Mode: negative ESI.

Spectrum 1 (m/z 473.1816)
strong (>30%): 117.0195 [C4H5O4-] 473.1817 [C25H29O9- (precursor)] 329.1760 [C20H25O4-] 73.0293 [C3H5O2-]
medium (5-30%): 373.1656 [C21H25O6-] 71.0136 [C3H3O2-] 385.2036 383.1496 [C22H23O6- (C3H6O3 lost)] 87.0087 [C3H3O3-] 255.1750 [C18H23O-]
Call: Composition C25H29O9-; not identified further. (p = 0.91).

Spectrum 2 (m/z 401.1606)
strong (>30%): 195.0662 [C10H11O4-]
medium (5-30%): 151.0763 [C9H11O2-] 339.1605 [C21H23O4- (CH2O3 lost)]
Call: Likely formula C22H26O7 ([M-H]-, ion C22H25O7-). (p = 0.99).

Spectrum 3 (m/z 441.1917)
strong (>30%): 441.1921 [C25H29O7- (precursor)]
medium (5-30%): 364.1681 [C23H24O4-•] 379.1920 [C24H27O4- (CH2O3 lost)] 195.0665 [C10H11O4-] 213.0924 [C14H13O2-] 349.1449 [C22H21O4- (C3H8O3 lost)]
Call: Composition C25H29O7-; not identified further. (p = 0.99).

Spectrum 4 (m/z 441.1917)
strong (>30%): 441.1920 [C25H29O7- (precursor)]
medium (5-30%): 213.0920 [C14H13O2-] 364.1682 [C23H24O4-•] 349.1445 [C22H21O4- (C3H8O3 lost)] 379.1914 [C24H27O4- (CH2O3 lost)]
Call: Composition C25H29O7-; not identified further. (p = 0.99).

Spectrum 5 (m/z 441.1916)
strong (>30%): 441.1918 [C25H29O7- (precursor)]
medium (5-30%): 213.0922 [C14H13O2-] 364.1682 [C23H24O4-•] 349.1442 [C22H21O4- (C3H8O3 lost)] 195.0660 [C10H11O4-]
Call: Composition C25H29O7-; not identified further. (p = 0.99).

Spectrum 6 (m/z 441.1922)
strong (>30%): 441.1927 [C25H29O7- (precursor)] 423.1819 [C25H27O6- (H2O lost)]
medium (5-30%): 195.0666 [C10H11O4-]
weak (<5%): 379.1932
Call: Composition C25H29O7-; not identified further. (p = 1.00).

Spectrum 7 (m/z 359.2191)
strong (>30%): 359.2192 [C17H31N2O6- (precursor)] 315.1928 [C15H27N2O5- (C2H4O lost)] 87.0564 [C3H7N2O-]
medium (5-30%): 187.0726 [C7H11N2O4-] 74.0247 [C2H4NO2-] 143.0827 [C6H11N2O2-] 258.1711 [C13H24NO4-]
Call: Likely formula C17H32N2O6 ([M-H]-, ion C17H31N2O6-). (p = 0.99).
Structure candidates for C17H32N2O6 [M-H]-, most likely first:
  CCCCCCCCC(O)CC(=O)NCC(=O)NC(C(=O)O)C(C)O (in silico), p=6%
  CCCCCCCC(O)CC(=O)NC(C)C(=O)NC(C(=O)O)C(C)O (in silico), p=6%
  not listed, p=88%

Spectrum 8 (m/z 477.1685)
strong (>30%): 477.1686 [C25H30ClO7- (precursor)] 441.1924 [C25H29O7- (HCl lost)]
medium (5-30%): 379.1920 [C24H27O4- (CH3ClO3 lost)] 423.1812 [C25H27O6- (H3ClO lost)]
Call: Composition C25H30ClO7-; not identified further. (p = 0.97).
